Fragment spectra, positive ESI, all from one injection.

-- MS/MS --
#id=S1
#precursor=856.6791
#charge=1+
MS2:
60.082 (6) C3H10N+, 86.097 (28) C5H12N+, 125.000 (20) C2H6O4P+, 184.074 (100) C5H15NO4P+
-> Composition C49H95NO8P+; not identified further. Elutes at 434 s. Energy setting: 40.

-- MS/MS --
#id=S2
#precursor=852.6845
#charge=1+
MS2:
60.082 (6) C3H10N+, 86.097 (28) C5H12N+, 125.000 (19) C2H6O4P+, 184.074 (100) C5H15NO4P+
-> Lipid: PC O-42:4 (C50H94NO7P, [M+H]+). Elutes at 434 s. Energy setting: 40.

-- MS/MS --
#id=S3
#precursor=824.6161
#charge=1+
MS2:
67.055 (39) C5H7+, 69.071 (22) C5H9+, 71.074 (21), 71.086 (30) C5H11+, 79.055 (26) C6H7+,
81.071 (31) C6H9+, 85.102 (19) C6H13+, 86.097 (100) C5H12N+, 91.055 (40) C7H7+, 93.071 (20) C7H9+,
95.086 (31) C7H11+, 105.070 (19) C8H9+, 146.982 (52), 184.074 (49) C5H15NO4P+, 397.368 (52),
641.604 (22) C40H82O3P+, 683.598 (84), 765.595 (47)
-> Composition C47H87NO8P+; not identified further. Elutes at 434 s. Energy setting: 40.

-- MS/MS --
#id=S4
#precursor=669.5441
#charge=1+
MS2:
57.071 (85) C4H9+, 67.055 (79) C5H7+, 69.071 (100) C5H9+, 70.018 (65), 81.071 (77) C6H9+,
83.086 (73) C6H11+, 93.921 (68), 97.901 (65), 270.712 (76), 331.260 (72)
-> Ion formula probably C41H74NaO5+. Elutes at 434 s. Energy setting: 40.

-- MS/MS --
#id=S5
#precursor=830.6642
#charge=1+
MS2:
60.082 (6) C3H10N+, 86.097 (27) C5H12N+, 125.000 (20) C2H6O4P+, 184.074 (100) C5H15NO4P+
-> Fragments are those of a phosphatidylcholine. Mass fits PC 39:1, C47H92NO8P, as [M+H]+. Elutes at 435 s. Energy setting: 40.

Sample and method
Species: Homo sapiens
Mass spectrometer: Thermo Q Exactive HF hybrid Orbitrap
Material: A549 cells
Strain: A549
Time: 4 days
Treatment: mock infection (DMEM only)
Study: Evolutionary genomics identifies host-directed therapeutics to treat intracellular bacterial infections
